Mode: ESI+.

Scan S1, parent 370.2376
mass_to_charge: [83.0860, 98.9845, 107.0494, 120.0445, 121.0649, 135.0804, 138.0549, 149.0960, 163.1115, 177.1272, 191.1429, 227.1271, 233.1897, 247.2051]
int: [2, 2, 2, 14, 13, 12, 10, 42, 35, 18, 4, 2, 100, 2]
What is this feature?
C23H32NO3+; most likely C23H31NO3 as [M+H]+. No structure assigned. Class: Benzene and substituted derivatives. (p = 0.97). Retention 6.9 min.
Peaks: 120.0445 = C7H6NO+; 121.0649 = C8H9O+; 135.0804 = C9H11O+; 138.0549 = C7H8NO2+; 149.0960 = C10H13O+; 163.1115 = C11H15O+; 177.1272 = C12H17O+; 233.1897 = C16H25O+

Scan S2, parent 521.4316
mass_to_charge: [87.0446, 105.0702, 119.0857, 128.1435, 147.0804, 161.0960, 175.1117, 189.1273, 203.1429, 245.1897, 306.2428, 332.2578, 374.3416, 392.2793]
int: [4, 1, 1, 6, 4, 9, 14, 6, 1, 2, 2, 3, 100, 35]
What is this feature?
Ion formula probably C31H57N2O4+. (p = 0.53). Retention 6.0 min.
Peaks: 128.1435 = C8H18N+; 147.0804 = C10H11O+; 161.0960 = C11H13O+; 175.1117 = C12H15O+; 189.1273 = C13H17O+; 374.3416 = C25H44NO+; 392.2793 = C23H38NO4+

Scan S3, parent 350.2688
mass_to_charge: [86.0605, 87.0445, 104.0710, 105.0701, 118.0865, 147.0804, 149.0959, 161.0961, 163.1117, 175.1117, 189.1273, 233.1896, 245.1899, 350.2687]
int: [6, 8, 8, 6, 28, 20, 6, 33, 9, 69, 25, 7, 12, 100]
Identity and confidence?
Ion formula probably C21H36NO3+. (p = 0.88). Retention 5.5 min.
Peaks: 86.0605 = C4H8NO+; 87.0445 = C4H7O2+; 104.0710 = C4H10NO2+; 105.0701 = C8H9+; 118.0865 = C5H12NO2+; 147.0804 = C10H11O+; 149.0959 = C10H13O+; 161.0961 = C11H13O+; 163.1117 = C11H15O+; 175.1117 = C12H15O+; 189.1273 = C13H17O+; 233.1896 = C16H25O+; 245.1899 = C17H25O+; 350.2687 = precursor

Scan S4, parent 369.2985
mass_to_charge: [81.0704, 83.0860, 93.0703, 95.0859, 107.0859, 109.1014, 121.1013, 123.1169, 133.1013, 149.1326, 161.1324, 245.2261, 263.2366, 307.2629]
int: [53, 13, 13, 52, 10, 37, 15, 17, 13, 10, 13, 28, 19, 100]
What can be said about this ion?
C22H41O4+; most likely C22H40O4 as [M+H]+. No structure assigned. Class: Fatty Acyls. (p = 0.96). Retention 7.3 min.
Peaks: 81.0704 = C6H9+; 83.0860 = C6H11+; 93.0703 = C7H9+; 95.0859 = C7H11+; 107.0859 = C8H11+; 109.1014 = C8H13+; 121.1013 = C9H13+; 123.1169 = C9H15+; 133.1013 = C10H13+; 149.1326 = C11H17+; 161.1324 = C12H17+; 263.2366 = C18H31O+; 307.2629 = C20H35O2+
Ranked candidates: 2-(2-hydroxyethoxy)ethyl (9Z,12Z)-octadeca-9,12-dienoate, CCCCCC=CCC=CCCCCCCCC(=O)OCCOCCO as [M+H]+ (0.44); 2-(2-hydroxyethoxy)ethyl (Z,12R)-12-hydroxyoctadec-9-enoate, CCCCCCC(O)CC=CCCCCCCCC(=O)OCCOCCO as [M+H-H2O]+ (0.03); none of these (0.53)

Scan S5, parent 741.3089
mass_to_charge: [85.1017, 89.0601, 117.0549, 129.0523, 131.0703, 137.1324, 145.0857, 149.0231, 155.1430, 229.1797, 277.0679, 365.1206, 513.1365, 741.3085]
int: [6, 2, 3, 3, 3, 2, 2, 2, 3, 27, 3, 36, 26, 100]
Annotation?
C37H50NaO14+; most likely C37H50O14 as [M+Na]+. No structure assigned. (p = 0.90). Retention 6.7 min.
Peaks: 85.1017 = C6H13+; 89.0601 = C4H9O2+; 117.0549 = C5H9O3+; 129.0523 = C4H10NaO3+; 131.0703 = C6H11O3+; 137.1324 = C10H17+; 145.0857 = C7H13O3+; 149.0231 = C8H5O3+; 155.1430 = C10H19O+; 229.1797 = C13H25O3+; 277.0679 = C12H14NaO6+; 365.1206 = C16H22NaO8+; 513.1365 = C24H26NaO11+; 741.3085 = precursor

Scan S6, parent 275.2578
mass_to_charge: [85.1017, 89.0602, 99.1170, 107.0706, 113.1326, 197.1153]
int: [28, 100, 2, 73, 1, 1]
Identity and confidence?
Composition C16H35O3+; not identified further. Class: Organooxygen compounds. (p = 1.00). Retention 7.0 min.
Peaks: 85.1017 = C6H13+; 107.0706 = C4H11O3+

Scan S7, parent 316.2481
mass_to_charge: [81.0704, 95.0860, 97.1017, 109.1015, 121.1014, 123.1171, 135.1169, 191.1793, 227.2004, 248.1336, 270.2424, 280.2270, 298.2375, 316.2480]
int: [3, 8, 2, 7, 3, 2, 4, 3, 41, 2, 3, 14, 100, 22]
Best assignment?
Composition C17H34NO4+; not identified further. (p = 0.99). Retention 5.6 min.
Peaks: 95.0860 = C7H11+; 109.1015 = C8H13+; 227.2004 = C14H27O2+; 280.2270 = C17H30NO2+; 298.2375 = C17H32NO3+; 316.2480 = precursor

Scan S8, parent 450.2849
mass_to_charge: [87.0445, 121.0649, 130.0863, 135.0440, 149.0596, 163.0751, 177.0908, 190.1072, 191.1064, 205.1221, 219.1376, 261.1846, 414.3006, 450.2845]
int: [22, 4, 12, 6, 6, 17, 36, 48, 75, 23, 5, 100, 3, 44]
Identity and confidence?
Composition C25H40NO6+; not identified further. (p = 0.99). Retention 6.2 min.
Peaks: 87.0445 = C4H7O2+; 121.0649 = C8H9O+; 130.0863 = C6H12NO2+; 135.0440 = C8H7O2+; 149.0596 = C9H9O2+; 163.0751 = C10H11O2+; 177.0908 = C11H13O2+; 190.1072 = C8H16NO4+; 191.1064 = C12H15O2+; 205.1221 = C13H17O2+; 219.1376 = C14H19O2+; 261.1846 = C17H25O2+; 450.2845 = precursor

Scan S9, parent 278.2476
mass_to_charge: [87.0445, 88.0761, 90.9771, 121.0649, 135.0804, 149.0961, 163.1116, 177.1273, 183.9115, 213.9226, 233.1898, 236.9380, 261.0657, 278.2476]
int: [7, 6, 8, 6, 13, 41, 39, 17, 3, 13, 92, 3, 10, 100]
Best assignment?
Composition C18H32NO+; not identified further. (p = 0.96). Retention 5.4 min.
Peaks: 88.0761 = C4H10NO+; 121.0649 = C8H9O+; 135.0804 = C9H11O+; 149.0961 = C10H13O+; 163.1116 = C11H15O+; 177.1273 = C12H17O+; 233.1898 = C16H25O+; 278.2476 = precursor

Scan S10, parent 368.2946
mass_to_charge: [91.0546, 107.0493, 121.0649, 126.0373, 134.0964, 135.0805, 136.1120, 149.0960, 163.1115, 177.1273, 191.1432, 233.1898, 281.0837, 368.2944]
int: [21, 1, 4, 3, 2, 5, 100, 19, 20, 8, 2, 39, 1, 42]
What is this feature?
C25H38NO+; most likely C25H37NO as [M+H]+. No structure assigned. (p = 0.76). Retention 6.0 min.
Peaks: 91.0546 = C7H7+; 121.0649 = C8H9O+; 135.0805 = C9H11O+; 136.1120 = C9H14N+; 149.0960 = C10H13O+; 163.1115 = C11H15O+; 177.1273 = C12H17O+; 233.1898 = C16H25O+; 368.2944 = precursor

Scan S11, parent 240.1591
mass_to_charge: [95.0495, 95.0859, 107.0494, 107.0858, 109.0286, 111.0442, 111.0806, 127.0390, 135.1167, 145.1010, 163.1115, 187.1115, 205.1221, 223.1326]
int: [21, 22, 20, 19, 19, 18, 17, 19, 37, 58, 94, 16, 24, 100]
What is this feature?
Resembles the [M+CH3CN+H]+ spectrum of a known compound (CCCCCCC(O)CC=CC(=O)O, m/z 242.1751); the precursor differs by -H2. 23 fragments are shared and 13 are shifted. Ion C13H22NO3+, neutral C11H18O3. Likely change: two fewer hydrogens (one more ring or double bond). The scaffold is a hypothesis. Retention 6.0 min.
Peaks: 95.0495 = C6H7O+; 95.0859 = C7H11+; 107.0494 = C7H7O+; 107.0858 = C8H11+; 109.0286 = C6H5O2+; 111.0442 = C6H7O2+; 111.0806 = C7H11O+; 135.1167 = C10H15+; 145.1010 = C11H13+; 163.1115 = C11H15O+; 187.1115 = C13H15O+; 205.1221 = C13H17O2+; 223.1326 = C13H19O3+

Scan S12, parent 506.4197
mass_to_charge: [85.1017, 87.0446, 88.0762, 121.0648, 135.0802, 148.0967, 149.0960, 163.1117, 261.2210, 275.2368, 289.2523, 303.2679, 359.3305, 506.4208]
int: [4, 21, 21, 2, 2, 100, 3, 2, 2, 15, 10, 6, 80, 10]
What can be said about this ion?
Formula only (level 4): ion C31H56NO4+; adduct uncertain. Retention 7.7 min.
Peaks: 87.0446 = C4H7O2+; 88.0762 = C4H10NO+; 148.0967 = C6H14NO3+; 275.2368 = C19H31O+; 289.2523 = C20H33O+; 303.2679 = C21H35O+; 359.3305 = C25H43O+; 506.4208 = precursor

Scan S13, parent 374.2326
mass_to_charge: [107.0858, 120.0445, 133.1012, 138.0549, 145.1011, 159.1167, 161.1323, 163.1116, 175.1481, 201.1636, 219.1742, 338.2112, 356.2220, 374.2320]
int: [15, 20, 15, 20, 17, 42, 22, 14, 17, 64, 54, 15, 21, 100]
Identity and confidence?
Composition C22H32NO4+; not identified further. Class: Prenol lipids. (p = 0.92). Retention 5.9 min.
Peaks: 107.0858 = C8H11+; 120.0445 = C7H6NO+; 133.1012 = C10H13+; 138.0549 = C7H8NO2+; 145.1011 = C11H13+; 159.1167 = C12H15+; 161.1323 = C12H17+; 163.1116 = C11H15O+; 175.1481 = C13H19+; 201.1636 = C15H21+; 219.1742 = C15H23O+; 338.2112 = C22H28NO2+; 356.2220 = C22H30NO3+; 374.2320 = precursor

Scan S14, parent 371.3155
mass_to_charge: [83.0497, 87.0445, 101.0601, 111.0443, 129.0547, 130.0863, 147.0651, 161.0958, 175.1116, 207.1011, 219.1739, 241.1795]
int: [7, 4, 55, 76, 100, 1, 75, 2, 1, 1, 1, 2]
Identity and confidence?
C22H43O4+; most likely C22H42O4 as [M+H]+. No structure assigned. Class: Fatty Acyls. (p = 0.98). Retention 6.1 min.
Peaks: 83.0497 = C5H7O+; 101.0601 = C5H9O2+; 111.0443 = C6H7O2+; 129.0547 = C6H9O3+; 147.0651 = C6H11O4+
Ranked candidates for C22H42O4 [M+H]+: Di(2-ethylhexyl) adipate, CCCCC(CC)COC(=O)CCCCC(=O)OCC(CC)CCCC (0.30); bis(2,2,4-trimethylpentyl) hexanedioate, CC(C)CC(C)(C)COC(=O)CCCCC(=O)OCC(C)(C)CC(C)C (0.05); Dioctyl adipate, CCCCCCCCOC(=O)CCCCC(=O)OCCCCCCCC (0.04); none of these (0.61)

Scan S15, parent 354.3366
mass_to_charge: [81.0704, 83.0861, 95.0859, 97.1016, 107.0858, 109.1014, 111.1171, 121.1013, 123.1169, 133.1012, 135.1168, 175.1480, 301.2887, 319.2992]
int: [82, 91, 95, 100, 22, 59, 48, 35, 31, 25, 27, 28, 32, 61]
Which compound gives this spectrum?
Composition C22H44NO2+; not identified further. (p = 0.96). Retention 7.3 min.
Peaks: 81.0704 = C6H9+; 83.0861 = C6H11+; 95.0859 = C7H11+; 97.1016 = C7H13+; 107.0858 = C8H11+; 109.1014 = C8H13+; 111.1171 = C8H15+; 121.1013 = C9H13+; 123.1169 = C9H15+; 133.1012 = C10H13+; 135.1168 = C10H15+; 175.1480 = C13H19+; 301.2887 = C22H37+; 319.2992 = C22H39O+

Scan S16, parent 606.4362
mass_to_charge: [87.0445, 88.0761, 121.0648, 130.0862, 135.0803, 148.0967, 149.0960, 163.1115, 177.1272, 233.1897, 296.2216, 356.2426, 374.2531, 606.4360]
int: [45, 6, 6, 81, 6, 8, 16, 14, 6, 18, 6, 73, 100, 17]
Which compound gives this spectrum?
Ion formula probably C35H60NO7+. (p = 0.90). Retention 6.4 min.
Peaks: 87.0445 = C4H7O2+; 88.0761 = C4H10NO+; 121.0648 = C8H9O+; 130.0862 = C6H12NO2+; 135.0803 = C9H11O+; 148.0967 = C6H14NO3+; 149.0960 = C10H13O+; 163.1115 = C11H15O+; 177.1272 = C12H17O+; 233.1897 = C16H25O+; 296.2216 = C17H30NO3+; 356.2426 = C19H34NO5+; 374.2531 = C19H36NO6+; 606.4360 = precursor

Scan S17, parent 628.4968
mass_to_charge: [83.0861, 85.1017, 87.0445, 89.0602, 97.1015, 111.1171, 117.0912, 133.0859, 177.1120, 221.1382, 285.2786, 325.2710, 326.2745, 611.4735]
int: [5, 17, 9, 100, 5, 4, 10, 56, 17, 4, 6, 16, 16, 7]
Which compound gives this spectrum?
Level 3: related to the [M+NH4]+ ion of Polidocanol, CCCCCCCCCCCCOCCOCCOCCOCCOCCOCCOCCOCCOCCO, with +C2H4 (+28.0313 Da). (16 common, 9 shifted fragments) That gives C32H66O10 ([M+NH4]+). Most simply C2H4 more (chain two carbons longer, or two methyls), position undetermined. Treat the relationship as a lead only. Retention 7.4 min.
Peaks: 83.0861 = C6H11+; 85.1017 = C6H13+; 87.0445 = C4H7O2+; 89.0602 = C4H9O2+; 97.1015 = C7H13+; 111.1171 = C8H15+; 117.0912 = C6H13O2+; 133.0859 = C6H13O3+; 177.1120 = C8H17O4+; 221.1382 = C10H21O5+; 285.2786 = C18H37O2+; 611.4735 = C32H67O10+

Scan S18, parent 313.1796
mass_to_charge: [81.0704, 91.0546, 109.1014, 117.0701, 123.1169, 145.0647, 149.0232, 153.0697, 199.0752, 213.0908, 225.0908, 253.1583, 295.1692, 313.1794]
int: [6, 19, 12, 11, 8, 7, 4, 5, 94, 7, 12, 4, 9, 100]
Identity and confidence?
Composition C20H25O3+; not identified further. (p = 1.00). Retention 6.8 min.
Peaks: 81.0704 = C6H9+; 91.0546 = C7H7+; 109.1014 = C8H13+; 117.0701 = C9H9+; 123.1169 = C9H15+; 145.0647 = C10H9O+; 149.0232 = C8H5O3+; 153.0697 = C12H9+; 199.0752 = C13H11O2+; 213.0908 = C14H13O2+; 225.0908 = C15H13O2+; 253.1583 = C18H21O+; 295.1692 = C20H23O2+; 313.1794 = precursor

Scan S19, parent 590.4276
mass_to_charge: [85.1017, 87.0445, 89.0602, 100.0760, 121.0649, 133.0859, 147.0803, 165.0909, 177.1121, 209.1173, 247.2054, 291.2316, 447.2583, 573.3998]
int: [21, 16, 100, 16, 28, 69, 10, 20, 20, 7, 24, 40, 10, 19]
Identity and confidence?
Composition C31H60NO9+; not identified further. Class: Phenol ethers. (p = 1.00). Retention 6.9 min.
Peaks: 85.1017 = C6H13+; 87.0445 = C4H7O2+; 121.0649 = C8H9O+; 147.0803 = C10H11O+; 165.0909 = C10H13O2+; 209.1173 = C12H17O3+; 247.2054 = C17H27O+; 291.2316 = C19H31O2+; 447.2583 = C22H39O9+; 573.3998 = C31H57O9+

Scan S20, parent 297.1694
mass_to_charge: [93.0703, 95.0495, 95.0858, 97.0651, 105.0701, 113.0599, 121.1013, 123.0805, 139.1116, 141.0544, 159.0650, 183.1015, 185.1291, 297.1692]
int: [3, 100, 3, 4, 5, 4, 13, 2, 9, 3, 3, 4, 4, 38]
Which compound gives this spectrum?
Composition C16H25O5+; not identified further. (p = 1.00). Retention 5.4 min.
Peaks: 95.0495 = C6H7O+; 105.0701 = C8H9+; 113.0599 = C6H9O2+; 121.1013 = C9H13+; 139.1116 = C9H15O+; 297.1692 = precursor

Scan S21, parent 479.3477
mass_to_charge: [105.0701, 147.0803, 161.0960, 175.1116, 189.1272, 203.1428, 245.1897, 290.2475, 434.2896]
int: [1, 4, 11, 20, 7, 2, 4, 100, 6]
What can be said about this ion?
Level 4: C27H47N2O5+. Retention 5.7 min.
Peaks: 147.0803 = C10H11O+; 161.0960 = C11H13O+; 175.1116 = C12H15O+; 189.1272 = C13H17O+; 245.1897 = C17H25O+; 290.2475 = C19H32NO+; 434.2896 = C25H40NO5+

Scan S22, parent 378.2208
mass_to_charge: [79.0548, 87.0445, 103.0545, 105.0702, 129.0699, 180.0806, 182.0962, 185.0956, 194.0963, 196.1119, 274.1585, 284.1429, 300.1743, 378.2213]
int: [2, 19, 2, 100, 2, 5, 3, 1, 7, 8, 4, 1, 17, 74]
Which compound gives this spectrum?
C28H28N+; most likely C28H27N as [M+H]+. No structure assigned. Class: Benzene and substituted derivatives. (p = 1.00). Retention 7.2 min.
Peaks: 105.0702 = C8H9+; 180.0806 = C13H10N+; 194.0963 = C14H12N+; 196.1119 = C14H14N+; 300.1743 = C22H22N+; 378.2213 = precursor
Ranked candidates for C28H27N [M+H]+: 4-(1-phenylethyl)-N-[4-(1-phenylethyl)phenyl]aniline, CC(c1ccccc1)c1ccc(Nc2ccc(C(C)c3ccccc3)cc2)cc1 (0.30); 2-(1-phenylethyl)-N-[2-(1-phenylethyl)phenyl]aniline, CC(c1ccccc1)c1ccccc1Nc1ccccc1C(C)c1ccccc1 (0.11); 3-(1-phenylethyl)-N-[3-(1-phenylethyl)phenyl]aniline, CC(c1ccccc1)c1cccc(Nc2cccc(C(C)c3ccccc3)c2)c1 (0.06); none of these (0.53)

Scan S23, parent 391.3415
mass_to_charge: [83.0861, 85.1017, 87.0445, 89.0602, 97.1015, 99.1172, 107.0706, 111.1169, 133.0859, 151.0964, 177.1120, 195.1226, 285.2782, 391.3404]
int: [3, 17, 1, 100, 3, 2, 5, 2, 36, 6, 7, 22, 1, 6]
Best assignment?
Composition C22H47O5+; not identified further. Class: Organooxygen compounds. (p = 1.00). Retention 7.3 min.
Peaks: 85.1017 = C6H13+; 107.0706 = C4H11O3+; 151.0964 = C6H15O4+; 195.1226 = C8H19O5+; 391.3404 = precursor

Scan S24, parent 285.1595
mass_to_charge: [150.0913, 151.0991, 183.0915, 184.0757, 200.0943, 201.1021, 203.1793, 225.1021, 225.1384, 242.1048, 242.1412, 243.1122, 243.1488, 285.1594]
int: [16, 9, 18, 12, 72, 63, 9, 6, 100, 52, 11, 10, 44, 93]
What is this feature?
C17H21N2O2+; most likely C17H20N2O2 as [M+H]+. No structure assigned. (p = 0.98). Retention 6.0 min.
Peaks: 150.0913 = C9H12NO+; 183.0915 = C12H11N2+; 184.0757 = C12H10NO+; 200.0943 = C12H12N2O+•; 201.1021 = C12H13N2O+; 225.1021 = C14H13N2O+; 225.1384 = C15H17N2+; 242.1048 = C14H14N2O2+•; 242.1412 = C15H18N2O+•; 243.1122 = C14H15N2O2+; 243.1488 = C15H19N2O+; 285.1594 = precursor

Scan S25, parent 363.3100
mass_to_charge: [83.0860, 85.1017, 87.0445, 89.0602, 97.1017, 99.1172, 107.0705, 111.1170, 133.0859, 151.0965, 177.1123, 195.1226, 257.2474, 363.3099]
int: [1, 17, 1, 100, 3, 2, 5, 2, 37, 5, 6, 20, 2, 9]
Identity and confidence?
Composition C20H43O5+; not identified further. Class: Organooxygen compounds. (p = 1.00). Retention 7.1 min.
Peaks: 85.1017 = C6H13+; 107.0705 = C4H11O3+; 151.0965 = C6H15O4+; 195.1226 = C8H19O5+; 363.3099 = precursor

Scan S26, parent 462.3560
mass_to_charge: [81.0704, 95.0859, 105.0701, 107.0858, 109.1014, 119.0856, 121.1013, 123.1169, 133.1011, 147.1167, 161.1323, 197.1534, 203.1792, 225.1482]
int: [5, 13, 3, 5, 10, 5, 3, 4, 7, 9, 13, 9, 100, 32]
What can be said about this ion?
C28H48NO4+; most likely C28H44O4 as [M+NH4]+. No structure assigned. (p = 0.96). Retention 7.4 min.
Peaks: 81.0704 = C6H9+; 95.0859 = C7H11+; 107.0858 = C8H11+; 109.1014 = C8H13+; 119.0856 = C9H11+; 133.1011 = C10H13+; 147.1167 = C11H15+; 161.1323 = C12H17+; 197.1534 = C12H21O2+; 203.1792 = C15H23+; 225.1482 = C13H21O3+

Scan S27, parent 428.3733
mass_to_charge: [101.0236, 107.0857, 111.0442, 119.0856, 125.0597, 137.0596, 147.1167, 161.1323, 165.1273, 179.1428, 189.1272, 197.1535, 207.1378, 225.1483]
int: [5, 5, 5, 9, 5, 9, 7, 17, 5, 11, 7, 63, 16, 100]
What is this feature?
Composition C25H50NO4+; not identified further. (p = 0.99). Retention 7.6 min.
Peaks: 101.0236 = C4H5O3+; 107.0857 = C8H11+; 111.0442 = C6H7O2+; 119.0856 = C9H11+; 125.0597 = C7H9O2+; 137.0596 = C8H9O2+; 147.1167 = C11H15+; 161.1323 = C12H17+; 165.1273 = C11H17O+; 179.1428 = C12H19O+; 189.1272 = C13H17O+; 197.1535 = C12H21O2+; 207.1378 = C13H19O2+; 225.1483 = C13H21O3+

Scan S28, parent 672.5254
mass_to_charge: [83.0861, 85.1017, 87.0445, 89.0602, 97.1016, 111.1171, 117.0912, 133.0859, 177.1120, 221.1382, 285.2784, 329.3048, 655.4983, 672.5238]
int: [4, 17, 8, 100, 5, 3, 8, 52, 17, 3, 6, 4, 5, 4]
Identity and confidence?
C34H74NO11+; most likely C34H70O11 as [M+NH4]+. No structure assigned. Class: Organooxygen compounds. (p = 0.98). Retention 7.3 min.
Peaks: 83.0861 = C6H11+; 85.1017 = C6H13+; 87.0445 = C4H7O2+; 89.0602 = C4H9O2+; 97.1016 = C7H13+; 117.0912 = C6H13O2+; 133.0859 = C6H13O3+; 177.1120 = C8H17O4+; 285.2784 = C18H37O2+; 655.4983 = C34H71O11+; 672.5238 = precursor
Ranked candidates for C34H70O11 [M+NH4]+: CCCCCCCCCCCCCCOCCOCCOCCOCCOCCOCCOCCOCCOCCOCCO (0.50); none of these (0.50)

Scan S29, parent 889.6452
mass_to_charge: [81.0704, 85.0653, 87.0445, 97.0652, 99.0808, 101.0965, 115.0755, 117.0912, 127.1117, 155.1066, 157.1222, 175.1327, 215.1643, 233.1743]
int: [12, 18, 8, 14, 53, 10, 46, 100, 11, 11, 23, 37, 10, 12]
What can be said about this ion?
Composition C45H93O16+; not identified further. Class: Organooxygen compounds. (p = 0.94). Retention 6.8 min.
Peaks: 81.0704 = C6H9+; 85.0653 = C5H9O+; 87.0445 = C4H7O2+; 97.0652 = C6H9O+; 99.0808 = C6H11O+; 101.0965 = C6H13O+; 115.0755 = C6H11O2+; 117.0912 = C6H13O2+; 127.1117 = C8H15O+; 155.1066 = C9H15O2+; 157.1222 = C9H17O2+; 175.1327 = C9H19O3+; 215.1643 = C12H23O3+; 233.1743 = C12H25O4+

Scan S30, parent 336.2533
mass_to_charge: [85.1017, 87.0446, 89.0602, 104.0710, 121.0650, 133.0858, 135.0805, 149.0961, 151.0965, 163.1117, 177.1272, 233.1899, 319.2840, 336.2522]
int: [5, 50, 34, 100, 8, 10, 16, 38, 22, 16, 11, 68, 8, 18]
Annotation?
Composition C20H34NO3+; not identified further. (p = 0.98). Retention 5.5 min.
Peaks: 85.1017 = C6H13+; 87.0446 = C4H7O2+; 104.0710 = C4H10NO2+; 121.0650 = C8H9O+; 135.0805 = C9H11O+; 149.0961 = C10H13O+; 163.1117 = C11H15O+; 177.1272 = C12H17O+; 233.1899 = C16H25O+; 336.2522 = precursor

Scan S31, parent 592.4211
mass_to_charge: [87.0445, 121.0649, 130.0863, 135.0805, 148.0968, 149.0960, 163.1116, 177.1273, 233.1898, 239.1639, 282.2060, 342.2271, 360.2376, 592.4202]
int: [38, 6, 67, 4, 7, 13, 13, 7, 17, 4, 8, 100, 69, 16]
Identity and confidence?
Ion formula probably C34H58NO7+. (p = 0.84). Retention 6.3 min.
Peaks: 87.0445 = C4H7O2+; 121.0649 = C8H9O+; 130.0863 = C6H12NO2+; 135.0805 = C9H11O+; 148.0968 = C6H14NO3+; 149.0960 = C10H13O+; 163.1116 = C11H15O+; 177.1273 = C12H17O+; 233.1898 = C16H25O+; 282.2060 = C16H28NO3+; 342.2271 = C18H32NO5+; 360.2376 = C18H34NO6+; 592.4202 = precursor

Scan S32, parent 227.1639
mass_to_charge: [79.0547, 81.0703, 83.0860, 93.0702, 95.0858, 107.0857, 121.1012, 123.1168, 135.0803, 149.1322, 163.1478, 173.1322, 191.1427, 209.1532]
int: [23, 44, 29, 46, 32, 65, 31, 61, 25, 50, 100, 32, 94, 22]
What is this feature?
C13H23O3+; most likely C13H22O3 as [M+H]+. No structure assigned. (p = 0.84). Retention 5.4 min.
Peaks: 79.0547 = C6H7+; 81.0703 = C6H9+; 83.0860 = C6H11+; 93.0702 = C7H9+; 95.0858 = C7H11+; 107.0857 = C8H11+; 121.1012 = C9H13+; 123.1168 = C9H15+; 149.1322 = C11H17+; 163.1478 = C12H19+; 173.1322 = C13H17+; 191.1427 = C13H19O+; 209.1532 = C13H21O2+

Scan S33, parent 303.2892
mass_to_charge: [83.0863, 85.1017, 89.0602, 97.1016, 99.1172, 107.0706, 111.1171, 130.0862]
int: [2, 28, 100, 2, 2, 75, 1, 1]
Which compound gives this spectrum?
Composition C18H39O3+; not identified further. (p = 1.00). Retention 7.3 min.
Peaks: 85.1017 = C6H13+; 107.0706 = C4H11O3+

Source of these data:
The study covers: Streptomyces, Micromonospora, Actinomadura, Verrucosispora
Mass spectrometer: Q Exactive
Medium: medium A1
Method: Q Exactive, C18, positive mode
Strain: PTE-001
Time: 7 days
Extract: ethyl acetate
Material: bacterial culture crude extract
Data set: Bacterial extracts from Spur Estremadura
